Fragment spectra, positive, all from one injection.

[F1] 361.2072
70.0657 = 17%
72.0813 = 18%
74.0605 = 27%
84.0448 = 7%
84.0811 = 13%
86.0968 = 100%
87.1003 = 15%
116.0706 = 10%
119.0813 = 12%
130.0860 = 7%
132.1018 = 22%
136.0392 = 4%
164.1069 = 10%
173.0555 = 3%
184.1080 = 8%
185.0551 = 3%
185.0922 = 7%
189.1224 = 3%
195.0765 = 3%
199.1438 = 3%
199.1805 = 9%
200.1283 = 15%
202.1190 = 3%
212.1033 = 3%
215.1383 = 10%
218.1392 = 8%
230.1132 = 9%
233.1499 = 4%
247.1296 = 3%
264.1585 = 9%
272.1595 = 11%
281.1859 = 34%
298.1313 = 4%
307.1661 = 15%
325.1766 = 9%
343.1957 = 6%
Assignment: Likely formula C15H28N4O6 ([M+H]+, ion C15H29N4O6+). (p = 0.94). Eluted at 6.5 min.
Assigned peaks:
  70.0657 C4H8N+
  72.0813 C4H10N+
  74.0605 C3H8NO+
  84.0448 C4H6NO+
  84.0811 C5H10N+
  86.0968 C5H12N+
  116.0706 C5H10NO2+
  119.0813 C4H11N2O2+
  130.0860 C6H12NO2+
  132.1018 C6H14NO2+
  164.1069 C10H14NO+ loss of C5H15N3O5
  184.1080 C8H14N3O2+ loss of C7H15NO4
  185.0922 C8H13N2O3+ loss of C7H16N2O3
  199.1805 C11H23N2O+ loss of C4H6N2O5
  200.1283 C10H18NO3+ loss of C5H11N3O3
  215.1383 C10H19N2O3+ loss of C5H10N2O3
  218.1392 C10H20NO4+ loss of C5H9N3O2
  230.1132 C9H16N3O4+ loss of C6H13NO2
  272.1595 C12H22N3O4+ loss of C3H7NO2

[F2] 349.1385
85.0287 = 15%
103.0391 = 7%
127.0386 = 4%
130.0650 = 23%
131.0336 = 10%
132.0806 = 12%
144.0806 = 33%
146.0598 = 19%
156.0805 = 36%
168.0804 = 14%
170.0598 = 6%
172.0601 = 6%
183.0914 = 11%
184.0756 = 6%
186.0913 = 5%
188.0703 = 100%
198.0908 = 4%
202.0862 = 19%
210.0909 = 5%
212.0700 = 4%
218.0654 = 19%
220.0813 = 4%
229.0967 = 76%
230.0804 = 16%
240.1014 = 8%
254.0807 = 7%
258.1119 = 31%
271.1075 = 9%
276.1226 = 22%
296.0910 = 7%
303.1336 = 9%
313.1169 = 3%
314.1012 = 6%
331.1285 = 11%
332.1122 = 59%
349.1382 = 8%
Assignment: Ion formula C17H21N2O6+; adduct and structure open. (p = 1.00). Eluted at 6.5 min.
Assigned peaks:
  85.0287 C4H5O2+
  103.0391 C4H7O3+
  130.0650 C9H8N+
  131.0336 C5H7O4+
  132.0806 C9H10N+
  144.0806 C10H10N+
  146.0598 C9H8NO+
  156.0805 C11H10N+ loss of C6H11NO6
  168.0804 C12H10N+ loss of C5H11NO6
  170.0598 C11H8NO+ loss of C6H13NO5
  172.0601 C7H10NO4+ loss of C10H11NO2
  183.0914 C12H11N2+ loss of C5H10O6
  184.0756 C12H10NO+ loss of C5H11NO5
  186.0913 C12H12NO+ loss of C5H9NO5
  188.0703 C11H10NO2+ loss of C6H11NO4
  198.0908 C13H12NO+ loss of C4H9NO5
  202.0862 C12H12NO2+ loss of C5H9NO4
  210.0909 C14H12NO+ loss of C3H9NO5
  218.0654 C8H12NO6+ loss of C9H9N
  229.0967 C13H13N2O2+ loss of C4H8O4
  230.0804 C13H12NO3+ loss of C4H9NO3
  240.1014 C15H14NO2+ loss of C2H7NO4
  254.0807 C15H12NO3+ loss of C2H9NO3
  258.1119 C15H16NO3+ loss of C2H5NO3
  271.1075 C15H15N2O3+ loss of C2H6O3
  276.1226 C15H18NO4+ loss of C2H3NO2
  296.0910 C17H14NO4+ loss of 2 H2O + NH3
  303.1336 C16H19N2O4+ loss of CH2O2
  314.1012 C17H16NO5+ loss of H2O + NH3
  331.1285 C17H19N2O5+ loss of H2O
  332.1122 C17H18NO6+ loss of NH3
  349.1382 precursor

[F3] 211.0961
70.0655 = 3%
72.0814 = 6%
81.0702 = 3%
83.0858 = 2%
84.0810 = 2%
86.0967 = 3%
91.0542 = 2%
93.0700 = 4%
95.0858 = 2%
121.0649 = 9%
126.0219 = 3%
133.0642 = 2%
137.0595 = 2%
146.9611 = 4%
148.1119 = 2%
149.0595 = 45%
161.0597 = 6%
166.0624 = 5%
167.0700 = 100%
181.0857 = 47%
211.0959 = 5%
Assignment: Ion formula C11H15O4+; adduct and structure open. (p = 1.00). Eluted at 6.5 min.
Assigned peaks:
  121.0649 C8H9O+ loss of C3H6O3
  149.0595 C9H9O2+ loss of C2H6O2
  161.0597 C10H9O2+ loss of CH6O2
  167.0700 C9H11O3+ loss of C2H4O
  181.0857 C10H13O3+ loss of CH2O
  211.0959 precursor

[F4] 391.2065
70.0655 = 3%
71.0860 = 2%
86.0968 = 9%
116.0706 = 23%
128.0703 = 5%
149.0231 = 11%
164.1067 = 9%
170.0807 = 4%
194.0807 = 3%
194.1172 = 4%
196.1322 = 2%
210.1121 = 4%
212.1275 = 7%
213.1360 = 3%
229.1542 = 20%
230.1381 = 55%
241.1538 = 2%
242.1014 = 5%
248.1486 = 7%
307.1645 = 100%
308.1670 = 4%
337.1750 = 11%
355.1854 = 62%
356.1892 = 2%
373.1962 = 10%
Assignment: Likely formula C17H30N2O8 ([M+H]+, ion C17H31N2O8+). Class: Carboxylic acids and derivatives. (p = 0.98). Eluted at 6.6 min.
Assigned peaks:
  86.0968 C5H12N+
  116.0706 C5H10NO2+
  128.0703 C6H10NO2+
  149.0231 C8H5O3+
  164.1067 C10H14NO+
  194.1172 C11H16NO2+ loss of C6H15NO6
  212.1275 C11H18NO3+ loss of C6H13NO5
  229.1542 C11H21N2O3+ loss of C6H10O5
  230.1381 C11H20NO4+ loss of C6H11NO4
  242.1014 C11H16NO5+ loss of C6H15NO3
  248.1486 C11H22NO5+ loss of C6H9NO3
  307.1645 C16H23N2O4+ loss of CH8O4
  337.1750 C17H25N2O5+ loss of 3 H2O
  355.1854 C17H27N2O6+ loss of 2 H2O
  373.1962 C17H29N2O7+ loss of H2O
Candidates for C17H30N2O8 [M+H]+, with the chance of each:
  CC(C)CC(NCC(=O)C(O)C(O)C(O)CO)C(=O)N1CCCC1C(=O)O (in silico) (0.15)
  none of these (0.85)

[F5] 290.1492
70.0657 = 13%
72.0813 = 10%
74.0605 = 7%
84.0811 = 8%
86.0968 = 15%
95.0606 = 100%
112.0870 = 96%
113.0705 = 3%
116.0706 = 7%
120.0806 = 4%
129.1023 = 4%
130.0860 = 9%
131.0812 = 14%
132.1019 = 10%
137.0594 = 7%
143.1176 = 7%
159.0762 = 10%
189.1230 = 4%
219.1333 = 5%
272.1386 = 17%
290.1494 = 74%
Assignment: Likely formula C15H19N3O3 ([M+H]+, ion C15H20N3O3+). Class: Phenols. (p = 0.98). Eluted at 6.6 min.
Assigned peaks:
  70.0657 C4H8N+
  72.0813 C4H10N+
  74.0605 C3H8NO+
  84.0811 C5H10N+
  86.0968 C5H12N+
  95.0606 C5H7N2+ loss of C10H13NO3
  112.0870 C5H10N3+ loss of C10H10O3
  116.0706 C5H10NO2+ loss of C10H10N2O
  130.0860 C6H12NO2+ loss of C9H8N2O
  131.0812 C5H11N2O2+ loss of C10H9NO
  132.1019 C6H14NO2+ loss of C9H6N2O
  137.0594 C8H9O2+ loss of C7H11N3O
  143.1176 C7H15N2O+ loss of C8H5NO2
  159.0762 C6H11N2O3+ loss of C9H9N
  272.1386 C15H18N3O2+ loss of H2O
  290.1494 precursor
Candidates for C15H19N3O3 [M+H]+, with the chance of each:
  COc1cc(CCC(=O)NCCc2c[nH]cn2)ccc1O (in silico) (0.14)
  none of these (0.86)

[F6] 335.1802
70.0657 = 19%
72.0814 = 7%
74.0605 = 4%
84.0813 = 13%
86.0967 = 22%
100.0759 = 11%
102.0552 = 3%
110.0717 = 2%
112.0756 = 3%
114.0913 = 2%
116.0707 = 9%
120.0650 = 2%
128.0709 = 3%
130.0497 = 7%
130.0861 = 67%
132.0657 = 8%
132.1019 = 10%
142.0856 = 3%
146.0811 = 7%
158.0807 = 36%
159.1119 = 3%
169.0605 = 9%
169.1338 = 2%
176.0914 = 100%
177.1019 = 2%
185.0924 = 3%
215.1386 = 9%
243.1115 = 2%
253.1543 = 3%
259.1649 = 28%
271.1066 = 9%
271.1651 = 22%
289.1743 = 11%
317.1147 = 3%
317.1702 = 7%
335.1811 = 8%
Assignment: Likely formula C14H26N2O7 ([M+H]+, ion C14H27N2O7+). Class: Carboxylic acids and derivatives. (p = 0.95). Eluted at 6.6 min.
Assigned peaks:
  70.0657 C4H8N+
  72.0814 C4H10N+
  84.0813 C5H10N+
  86.0967 C5H12N+
  100.0759 C5H10NO+
  116.0707 C5H10NO2+
  130.0497 C5H8NO3+
  130.0861 C6H12NO2+
  132.0657 C5H10NO3+
  132.1019 C6H14NO2+
  146.0811 C6H12NO3+ loss of C8H15NO4
  158.0807 C7H12NO3+ loss of C7H15NO4
  169.0605 C7H9N2O3+ loss of C7H18O4
  176.0914 C7H14NO4+ loss of C7H13NO3
  215.1386 C10H19N2O3+ loss of C4H8O4
  259.1649 C12H23N2O4+ loss of C2H4O3
  271.1651 C13H23N2O4+ loss of CH2O2 + H2O
  317.1702 C14H25N2O6+ loss of H2O
  335.1811 precursor

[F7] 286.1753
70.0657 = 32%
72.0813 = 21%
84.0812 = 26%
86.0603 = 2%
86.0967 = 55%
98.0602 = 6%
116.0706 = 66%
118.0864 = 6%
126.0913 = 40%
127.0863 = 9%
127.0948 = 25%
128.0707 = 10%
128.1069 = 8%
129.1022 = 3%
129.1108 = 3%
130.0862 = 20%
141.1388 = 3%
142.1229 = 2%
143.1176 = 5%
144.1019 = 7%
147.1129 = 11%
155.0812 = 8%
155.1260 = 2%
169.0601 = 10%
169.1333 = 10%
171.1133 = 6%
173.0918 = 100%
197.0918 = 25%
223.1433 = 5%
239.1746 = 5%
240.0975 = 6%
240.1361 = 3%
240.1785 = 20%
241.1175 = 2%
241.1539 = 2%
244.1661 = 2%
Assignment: Likely formula C13H23N3O4 ([M+H]+, ion C13H24N3O4+). (p = 0.99). Eluted at 6.6 min.
Assigned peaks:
  70.0657 C4H8N+
  72.0813 C4H10N+
  84.0812 C5H10N+
  86.0967 C5H12N+
  98.0602 C5H8NO+ loss of C8H16N2O3
  116.0706 C5H10NO2+ loss of C8H14N2O2
  118.0864 C5H12NO2+ loss of C8H12N2O2
  126.0913 C7H12NO+ loss of C6H12N2O3
  127.0863 C6H11N2O+ loss of C7H13NO3
  128.0707 C6H10NO2+ loss of C7H14N2O2
  128.1069 C7H14NO+ loss of C6H10N2O3
  130.0862 C6H12NO2+ loss of C7H12N2O2
  143.1176 C7H15N2O+ loss of C6H9NO3
  144.1019 C7H14NO2+ loss of C6H10N2O2
  147.1129 C6H15N2O2+ loss of C7H9NO2
  155.0812 C7H11N2O2+ loss of C6H13NO2
  169.0601 C7H9N2O3+ loss of C6H15NO
  169.1333 C9H17N2O+ loss of C4H7NO3
  171.1133 C8H15N2O2+ loss of C5H9NO2
  173.0918 C7H13N2O3+ loss of C6H11NO
  197.0918 C9H13N2O3+ loss of C4H11NO
  223.1433 C12H19N2O2+ loss of CH5NO2
Candidates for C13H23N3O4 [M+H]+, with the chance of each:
  CC(C)CC(N)C(=O)NCC(=O)N1CCCC1C(=O)O (0.09)
  Ile-Gly-Pro, CCC(C)C(N)C(=O)NCC(=O)N1CCCC1C(=O)O (0.06)
  none of these (0.85)

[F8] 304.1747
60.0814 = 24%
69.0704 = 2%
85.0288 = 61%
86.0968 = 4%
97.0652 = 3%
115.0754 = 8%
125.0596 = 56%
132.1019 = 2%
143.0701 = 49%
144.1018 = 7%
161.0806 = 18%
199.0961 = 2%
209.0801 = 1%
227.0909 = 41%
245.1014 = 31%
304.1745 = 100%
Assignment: Lipid: CAR 7:1;O2 (C14H25NO6, [M+H]+). Eluted at 6.6 min.
Assigned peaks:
  60.0814 C3H10N+
  85.0288 C4H5O2+
  86.0968 C5H12N+
  97.0652 C6H9O+
  115.0754 C6H11O2+ loss of C8H15NO4
  125.0596 C7H9O2+ loss of C7H17NO4
  143.0701 C7H11O3+ loss of C7H15NO3
  144.1018 C7H14NO2+ loss of C7H12O4
  161.0806 C7H13O4+ loss of C7H13NO2
  227.0909 C11H15O5+ loss of C3H11NO
  245.1014 C11H17O6+ loss of C3H9N
  304.1745 precursor

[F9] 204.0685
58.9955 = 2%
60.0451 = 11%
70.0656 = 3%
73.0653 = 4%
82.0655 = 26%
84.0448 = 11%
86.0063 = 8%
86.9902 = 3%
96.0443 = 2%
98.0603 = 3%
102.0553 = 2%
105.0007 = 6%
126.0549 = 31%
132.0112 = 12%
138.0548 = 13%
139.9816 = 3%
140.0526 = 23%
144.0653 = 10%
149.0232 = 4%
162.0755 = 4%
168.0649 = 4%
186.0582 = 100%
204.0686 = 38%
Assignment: Ion formula C8H14NO3S+; adduct and structure open. Class: Carboxylic acids and derivatives. (p = 0.93). Eluted at 6.6 min.
Assigned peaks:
  60.0451 C2H6NO+ loss of C6H8O2S
  82.0655 C5H8N+ loss of C3H6O3S
  84.0448 C4H6NO+ loss of C4H8O2S
  86.0063 C3H4NS+ loss of C5H10O3
  105.0007 C3H5O2S+ loss of C5H9NO
  126.0549 C6H8NO2+ loss of C2H6OS
  132.0112 C4H6NO2S+ loss of C4H8O
  138.0548 C7H8NO2+ loss of CH6OS
  140.0526 C7H10NS+ loss of CH2O2 + H2O
  144.0653 C6H10NO3+ loss of C2H4S
  186.0582 C8H12NO2S+ loss of H2O
  204.0686 precursor

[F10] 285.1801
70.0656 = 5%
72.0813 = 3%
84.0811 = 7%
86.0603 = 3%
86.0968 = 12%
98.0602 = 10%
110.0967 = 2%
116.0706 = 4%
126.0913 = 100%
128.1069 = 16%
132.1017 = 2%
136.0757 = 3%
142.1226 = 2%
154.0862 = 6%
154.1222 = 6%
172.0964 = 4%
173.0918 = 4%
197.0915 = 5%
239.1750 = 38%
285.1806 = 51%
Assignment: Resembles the [M+H]+ spectrum of Pro-ile (CCC(C)C(NC(=O)C1CCCN1)C(=O)O, m/z 229.1547); the precursor differs by +C3H4O. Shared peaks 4, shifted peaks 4. That gives C14H24N2O4 ([M+H]+). Treat the relationship as a lead only. Eluted at 6.6 min.
Assigned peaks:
  70.0656 C4H8N+
  72.0813 C4H10N+
  84.0811 C5H10N+
  86.0968 C5H12N+ loss of C9H13NO4
  116.0706 C5H10NO2+ loss of C9H15NO2
  126.0913 C7H12NO+ loss of C7H13NO3
  128.1069 C7H14NO+ loss of C7H11NO3
  132.1017 C6H14NO2+ loss of C8H11NO2
  142.1226 C8H16NO+ loss of C6H9NO3
  172.0964 C8H14NO3+ loss of C6H11NO
  239.1750 C13H23N2O2+ loss of CH2O2
  285.1806 precursor

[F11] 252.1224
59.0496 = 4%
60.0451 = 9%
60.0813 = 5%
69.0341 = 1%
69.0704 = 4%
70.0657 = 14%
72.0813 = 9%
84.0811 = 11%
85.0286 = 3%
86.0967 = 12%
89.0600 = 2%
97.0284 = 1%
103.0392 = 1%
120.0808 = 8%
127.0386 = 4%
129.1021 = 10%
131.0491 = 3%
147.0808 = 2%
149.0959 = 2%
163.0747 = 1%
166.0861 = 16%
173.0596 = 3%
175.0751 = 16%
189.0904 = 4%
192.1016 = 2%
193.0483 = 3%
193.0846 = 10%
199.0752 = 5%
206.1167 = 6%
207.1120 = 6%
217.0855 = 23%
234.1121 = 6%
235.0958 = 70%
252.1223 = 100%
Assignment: Ion formula C13H18NO4+; adduct and structure open. (p = 1.00). Eluted at 6.6 min.
Assigned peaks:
  59.0496 C3H7O+ loss of C10H11NO3
  60.0451 C2H6NO+ loss of C11H12O3
  60.0813 C3H10N+ loss of C10H8O4
  69.0704 C5H9+ loss of C8H9NO4
  70.0657 C4H8N+ loss of C9H10O4
  72.0813 C4H10N+ loss of C9H8O4
  84.0811 C5H10N+ loss of C8H8O4
  85.0286 C4H5O2+ loss of C9H13NO2
  86.0967 C5H12N+ loss of C8H6O4
  120.0808 C8H10N+ loss of C5H8O4
  127.0386 C6H7O3+ loss of C7H11NO
  131.0491 C9H7O+ loss of C4H11NO3
  166.0861 C9H12NO2+ loss of C4H6O2
  173.0596 C11H9O2+ loss of C2H9NO2
  175.0751 C11H11O2+ loss of C2H7NO2
  189.0904 C12H13O2+ loss of CH5NO2
  199.0752 C13H11O2+ loss of 2 H2O + NH3
  206.1167 C12H16NO2+ loss of CH2O2
  217.0855 C13H13O3+ loss of H2O + NH3
  234.1121 C13H16NO3+ loss of H2O
  235.0958 C13H15O4+ loss of NH3
  252.1223 precursor

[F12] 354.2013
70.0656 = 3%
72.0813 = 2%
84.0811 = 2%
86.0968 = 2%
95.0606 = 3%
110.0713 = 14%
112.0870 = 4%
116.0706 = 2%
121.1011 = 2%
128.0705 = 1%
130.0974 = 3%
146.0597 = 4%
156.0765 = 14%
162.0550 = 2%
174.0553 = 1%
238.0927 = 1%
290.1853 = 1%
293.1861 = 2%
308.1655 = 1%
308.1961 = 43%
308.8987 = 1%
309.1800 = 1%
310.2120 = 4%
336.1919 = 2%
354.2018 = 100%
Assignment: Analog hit: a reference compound | CCCCCCCCC(=O)NC(Cc1c[nH]cn1)C(=O)O | [M+H]+ | delta +58.0055 | +C2H2O2. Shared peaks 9, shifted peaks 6. Likely C17H27N3O5, observed as [M+H]+. The scaffold is a hypothesis. Eluted at 6.6 min.
Assigned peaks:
  70.0656 C4H8N+
  72.0813 C4H10N+
  84.0811 C5H10N+
  86.0968 C5H12N+
  95.0606 C5H7N2+
  110.0713 C5H8N3+
  112.0870 C5H10N3+
  116.0706 C5H10NO2+
  128.0705 C6H10NO2+
  156.0765 C6H10N3O2+ loss of C11H18O3
  290.1853 C16H24N3O2+ loss of CH2O2 + H2O
  293.1861 C16H25N2O3+ loss of CH3NO2
  308.1961 C16H26N3O3+ loss of CH2O2
  309.1800 C16H25N2O4+ loss of CH3NO
  310.2120 C16H28N3O3+ loss of CO2
  354.2018 precursor

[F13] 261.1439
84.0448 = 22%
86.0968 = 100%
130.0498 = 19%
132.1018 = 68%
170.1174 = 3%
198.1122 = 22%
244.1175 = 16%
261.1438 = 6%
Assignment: gamma-Glutamylleucine, C11H20N2O5, [M+H]+, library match (level 2). SMILES CC(C)CC(NC(=O)CCC(N)C(=O)O)C(=O)O Regioisomers cannot be ruled out by MS2. Compound class: Organic acids and derivatives > Carboxylic acids and derivatives. Eluted at 6.7 min.
Assigned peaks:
  84.0448 C4H6NO+ loss of C7H15NO4
  86.0968 C5H12N+ loss of C6H9NO5
  130.0498 C5H8NO3+ loss of C6H13NO2
  132.1018 C6H14NO2+ loss of C5H7NO3
  170.1174 C9H16NO2+ loss of C2H5NO3
  198.1122 C10H16NO3+ loss of CH5NO2
  244.1175 C11H18NO5+ loss of NH3
  261.1438 precursor

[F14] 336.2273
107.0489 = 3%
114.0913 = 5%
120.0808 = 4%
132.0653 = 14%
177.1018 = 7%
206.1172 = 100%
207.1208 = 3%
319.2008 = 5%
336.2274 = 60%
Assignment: Likely formula C18H29N3O3 ([M+H]+, ion C18H30N3O3+). Class: Phenols. (p = 0.96). Eluted at 6.7 min.
Assigned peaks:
  114.0913 C6H12NO+
  120.0808 C8H10N+
  132.0653 C5H10NO3+
  177.1018 C10H13N2O+ loss of C8H17NO2
  206.1172 C12H16NO2+ loss of C6H14N2O
  319.2008 C18H27N2O3+ loss of NH3
  336.2274 precursor
Candidates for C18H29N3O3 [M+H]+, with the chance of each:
  CC(=O)NCCCCNCCCNC(=O)CCc1ccc(O)cc1 (in silico) (0.22)
  none of these (0.78)

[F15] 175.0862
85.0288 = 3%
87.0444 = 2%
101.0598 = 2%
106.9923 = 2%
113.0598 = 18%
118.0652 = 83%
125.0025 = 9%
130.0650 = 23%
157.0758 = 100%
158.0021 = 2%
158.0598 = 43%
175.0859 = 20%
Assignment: Likely formula C10H10N2O ([M+H]+, ion C10H11N2O+). (p = 0.98). Eluted at 6.7 min.
Assigned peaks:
  118.0652 C8H8N+ loss of C2H3NO
  130.0650 C9H8N+ loss of CH3NO
  157.0758 C10H9N2+ loss of H2O
  158.0598 C10H8NO+ loss of NH3
  175.0859 precursor
Candidates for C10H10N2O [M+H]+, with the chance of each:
  2-amino-1-(1H-indol-3-yl)ethanone, NCC(=O)c1c[nH]c2ccccc12 (0.33)
  none of these (0.67)

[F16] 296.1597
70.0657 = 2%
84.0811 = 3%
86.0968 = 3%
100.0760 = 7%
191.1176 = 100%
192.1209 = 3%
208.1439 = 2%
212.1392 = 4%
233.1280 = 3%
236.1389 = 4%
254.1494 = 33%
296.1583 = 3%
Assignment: Best ion formula, uncertain: C14H22N3O4+. (p = 0.80). Eluted at 6.7 min.
Assigned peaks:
  100.0760 C5H10NO+ loss of C9H12N2O3
  191.1176 C11H15N2O+ loss of C3H7NO3
  236.1389 C12H18N3O2+ loss of C2H4O2
  254.1494 C12H20N3O3+ loss of C2H2O
  296.1583 precursor

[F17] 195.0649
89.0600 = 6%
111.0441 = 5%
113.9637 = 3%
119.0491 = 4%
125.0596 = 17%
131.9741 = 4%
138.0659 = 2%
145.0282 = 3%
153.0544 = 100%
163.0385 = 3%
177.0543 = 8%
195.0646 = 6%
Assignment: Ion formula C10H11O4+; adduct and structure open. (p = 1.00). Eluted at 6.7 min.
Assigned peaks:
  111.0441 C6H7O2+ loss of C4H4O2
  119.0491 C8H7O+ loss of C2H4O3
  125.0596 C7H9O2+ loss of C3H2O2
  153.0544 C8H9O3+ loss of C2H2O
  177.0543 C10H9O3+ loss of H2O
  195.0646 precursor

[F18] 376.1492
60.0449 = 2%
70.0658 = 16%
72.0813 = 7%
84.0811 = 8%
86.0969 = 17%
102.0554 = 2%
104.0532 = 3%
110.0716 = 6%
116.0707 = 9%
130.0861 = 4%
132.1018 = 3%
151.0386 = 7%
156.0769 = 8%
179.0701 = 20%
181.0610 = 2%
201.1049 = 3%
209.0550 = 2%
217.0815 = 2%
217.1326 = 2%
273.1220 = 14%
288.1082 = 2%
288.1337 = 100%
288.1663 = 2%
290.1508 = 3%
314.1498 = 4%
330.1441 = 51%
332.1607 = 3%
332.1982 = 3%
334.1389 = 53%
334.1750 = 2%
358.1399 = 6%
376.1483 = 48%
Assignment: Likely formula C18H21N3O6 ([M+H]+, ion C18H22N3O6+). Class: Carboxylic acids and derivatives. (p = 0.84). Eluted at 6.7 min.
Assigned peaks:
  70.0658 C4H8N+
  72.0813 C4H10N+
  84.0811 C5H10N+
  86.0969 C5H12N+
  110.0716 C5H8N3+
  116.0707 C5H10NO2+
  151.0386 C8H7O3+
  156.0769 C6H10N3O2+
  179.0701 C10H11O3+ loss of C8H11N3O3
  288.1337 C15H18N3O3+ loss of C3H4O3
  330.1441 C17H20N3O4+ loss of CH2O2
  334.1389 C16H20N3O5+ loss of C2H2O
  358.1399 C18H20N3O5+ loss of H2O
  376.1483 precursor

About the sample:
Source: Mus musculus
Treatment: high-fat diet
Dataset: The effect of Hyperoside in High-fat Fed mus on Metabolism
